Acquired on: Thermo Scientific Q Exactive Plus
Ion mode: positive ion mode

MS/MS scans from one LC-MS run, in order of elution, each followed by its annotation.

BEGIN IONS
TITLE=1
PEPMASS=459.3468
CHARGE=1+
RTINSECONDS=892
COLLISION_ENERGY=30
459.346 270 C29H47O4+ precursor
441.338 175 C29H45O3+ loss of H2O
395.329 41
205.122 125 C13H17O2+
203.107 48 C13H15O2+
191.107 71 C12H15O2+
177.091 91 C11H13O2+
166.095 47
165.091 999 C10H13O2+
163.113 49 C11H15O+
149.096 105 C10H13O+
109.101 69 C8H13+
97.101 50 C7H13+
95.085 96 C7H11+
83.086 61 C6H11+
81.070 105 C6H9+
69.070 111 C5H9+
55.055 46 C4H7+
END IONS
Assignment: The ion is C29H47O4+. Class: Prenol lipids. Confidence 1.00.

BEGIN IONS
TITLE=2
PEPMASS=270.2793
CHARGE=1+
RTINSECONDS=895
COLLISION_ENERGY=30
270.279 999 C17H36NO+ precursor
255.190 9
223.115 10
200.028 8
158.154 19 C9H20NO+ loss of C8H16
130.122 10 C7H16NO+ loss of C10H20
116.107 24 C6H14NO+ loss of C11H22
102.091 59 C5H12NO+ loss of C12H24
88.076 15 C4H10NO+ loss of C13H26
71.086 25 C5H11+ loss of C12H25NO
70.897 7
58.029 20 C2H4NO+
57.070 32 C4H9+
END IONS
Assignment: C17H36NO+; most likely C17H35NO as [M+H]+. No structure assigned. Confidence 0.95.

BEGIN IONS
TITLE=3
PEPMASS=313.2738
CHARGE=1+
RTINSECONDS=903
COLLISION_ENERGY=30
313.273 170 C19H37O3+ precursor
300.261 104
299.259 999 C18H35O3+ loss of CH2
281.247 161 C18H33O2+ loss of CH4O
263.237 258 C18H31O+ loss of CH6O2
253.253 149 C17H33O+ loss of C2H4O2
245.227 282 C18H29+ loss of CH8O3
189.163 51
179.144 85
175.149 65
165.128 64 C11H17O+ loss of C8H20O2
151.112 50 C10H15O+ loss of C9H22O2
149.134 52 C11H17+ loss of C8H20O3
147.117 122 C11H15+ loss of C8H22O3
141.128 552 C9H17O+ loss of C10H20O2
137.096 48 C9H13O+ loss of C10H24O2
133.101 110 C10H13+ loss of C9H24O3
125.132 104 C9H17+ loss of C10H20O3
123.117 230 C9H15+ loss of C10H22O3
121.101 69 C9H13+ loss of C10H24O3
119.086 50 C9H11+ loss of C10H26O3
111.117 205 C8H15+
109.101 262 C8H13+
107.086 157 C8H11+
97.101 432 C7H13+
97.064 50 C6H9O+
95.086 390 C7H11+
91.054 66 C7H7+
83.086 400 C6H11+
81.070 611 C6H9+
79.055 98 C6H7+
71.086 653 C5H11+
69.070 340 C5H9+
67.055 239 C5H7+
57.071 644 C4H9+
55.055 185 C4H7+
END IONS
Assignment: The ion is C19H37O3+. Confidence 1.00.

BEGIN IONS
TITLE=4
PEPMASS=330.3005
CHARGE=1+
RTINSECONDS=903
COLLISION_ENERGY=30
313.273 352 C19H37O3+ loss of NH3
299.258 999 C18H35O3+ loss of CH5N
263.237 145 C18H31O+ loss of CH9NO2
253.253 103 C17H33O+ loss of C2H7NO2
248.927 44
245.227 101 C18H29+ loss of CH11NO3
141.127 220 C9H17O+ loss of C10H23NO2
133.101 49 C10H13+ loss of C9H27NO3
125.133 47 C9H17+
123.117 89 C9H15+
121.101 41 C9H13+
111.117 66 C8H15+
109.101 63 C8H13+
107.086 67 C8H11+
97.101 127 C7H13+
95.086 131 C7H11+
83.086 160 C6H11+
81.070 166 C6H9+
71.086 188 C5H11+
69.071 92 C5H9+
67.055 59 C5H7+
57.071 215 C4H9+
END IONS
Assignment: The ion is C19H40NO3+. Confidence 1.00.

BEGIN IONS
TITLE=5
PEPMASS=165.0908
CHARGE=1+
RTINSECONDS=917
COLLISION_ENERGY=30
165.091 999 C10H13O2+ precursor
137.096 335 C9H13O+ loss of CO
109.101 103 C8H13+ loss of C2O2
85.029 98 C4H5O2+ loss of C6H8
END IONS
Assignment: The ion is C10H13O2+. Confidence 0.96.
Possible structures for C10H12O2 [M+H]+ (probability): 0.06 tricyclo[5.2.1.02,6]decane-8,9-dione, O=C1C(=O)C2CC1C1CCCC21 | 0.04 1-(7-oxabicyclo[2.2.1]hepta-2,5-dien-2-yl)butan-1-one, CCCC(=O)C1=CC2C=CC1O2 | 0.90 not listed

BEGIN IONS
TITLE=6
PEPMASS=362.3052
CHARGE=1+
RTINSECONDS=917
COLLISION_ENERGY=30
362.305 999 C23H40NO2+ precursor
323.768 65
264.231 98
259.747 57
72.081 760 C4H10N+
END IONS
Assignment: The ion is C23H40NO2+. Confidence 0.98.

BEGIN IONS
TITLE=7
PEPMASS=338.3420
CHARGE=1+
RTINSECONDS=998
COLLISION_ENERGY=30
338.342 999 C22H44NO+ precursor
321.315 219 C22H41O+ loss of NH3
315.274 127
262.086 96
255.848 102
228.234 101
205.774 109
165.923 108
150.859 96
149.132 115 C11H17+ loss of C11H27NO
135.116 108 C10H15+
121.101 116 C9H13+
114.091 193 C6H12NO+
113.969 87
111.117 128 C8H15+
109.101 193 C8H13+
100.076 112 C5H10NO+
97.101 398 C7H13+
95.085 198 C7H11+
93.070 109 C7H9+
83.086 345 C6H11+
81.070 203 C6H9+
71.086 242 C5H11+
69.070 446 C5H9+
57.070 307 C4H9+
55.055 123 C4H7+
54.076 84
END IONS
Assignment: [M+H]+ of FA 22:1 amide, C22H43NO. Confidence 0.91.

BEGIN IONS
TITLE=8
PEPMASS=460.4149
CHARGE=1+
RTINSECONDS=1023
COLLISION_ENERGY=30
406.928 130
308.288 170
230.915 123
203.180 143 C15H23+
198.984 136
191.179 479 C14H23+
175.149 179 C13H19+
149.133 247 C11H17+
147.117 263 C11H15+
137.132 191 C10H17+
135.117 888 C10H15+
123.117 328 C9H15+
121.101 375 C9H13+
119.086 399 C9H11+
109.101 649 C8H13+
107.085 902 C8H11+
105.070 199 C8H9+
95.086 999 C7H11+
93.070 400 C7H9+
91.055 123 C7H7+
81.070 670 C6H9+
79.054 229 C6H7+
69.071 252 C5H9+
68.010 260
68.006 787
67.055 258 C5H7+
END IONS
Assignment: C30H54NO2+; most likely C30H50O2 as [M+NH4]+. No structure assigned. Confidence 0.90.
Possible structures for C30H50O2 [M+NH4]+ (probability): 0.20 diepoxysqualene, CC(=CCCC=C(C)CCC=C(C)CCC1OC1(C)C)CCC=C(C)CCC1OC1(C)C | 0.03 CC(=CCCC=C(C)CCC1OC1(C)C)CCC=C(C)CCC=C(C)CCC1OC1(C)C | 0.77 not listed

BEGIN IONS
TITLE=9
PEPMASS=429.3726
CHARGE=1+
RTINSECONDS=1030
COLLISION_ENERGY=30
429.373 758 C29H49O2+ precursor
205.123 100 C13H17O2+
201.128 47 C14H17O+
191.107 124 C12H15O2+
177.091 125 C11H13O2+
175.112 54 C12H15O+
165.091 999 C10H13O2+
163.112 146 C11H15O+
149.096 131 C10H13O+
137.096 94 C9H13O+
109.101 46 C8H13+
95.085 77 C7H11+
85.102 92 C6H13+
81.070 71 C6H9+
71.086 77 C5H11+
68.082 167
68.078 78
57.070 197 C4H9+
END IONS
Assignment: The ion is C29H49O2+. Class: Prenol lipids. Confidence 0.99.
Possible structures (probability): 0.12 Cc1c(C)c2c(c(C)c1O)C=CC(C)(CCCC(C)CCCC(C)CCCC(C)C)O2 as [M+H]+ | 0.09 Tocopherylquinone, CC1=C(C)C(=O)C(CCC(C)(O)CCCC(C)CCCC(C)CCCC(C)C)=C(C)C1=O as [M+H-H2O]+ | 0.04 Cc1c(C)c2c(c(C)c1O)CCC(C)(CCCC(C)CCCC(C)CCCC(C)(C)O)O2 as [M+H-H2O]+ | 0.03 13-hydroxy-alpha-tocopherol, Cc1c(C)c2c(c(C)c1O)CCC(C)(CCCC(C)CCCC(C)CCCC(C)CO)O2 as [M+H-H2O]+ | 0.72 not listed

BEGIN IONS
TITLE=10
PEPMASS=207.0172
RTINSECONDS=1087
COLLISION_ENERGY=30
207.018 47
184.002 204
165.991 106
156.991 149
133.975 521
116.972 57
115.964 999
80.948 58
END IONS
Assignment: No confident match or formula.

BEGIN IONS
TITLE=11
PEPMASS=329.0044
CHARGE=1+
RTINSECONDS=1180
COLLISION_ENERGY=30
252.997 48
176.989 76 C6H6KN2S+ loss of C4H8O4S
174.992 123
98.984 999 C2H4KO2+
END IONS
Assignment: C10H14KN2O4S2+; most likely C10H14N2O4S2 as [M+K]+. No structure assigned. Class: Benzene and substituted derivatives. Confidence 1.00.
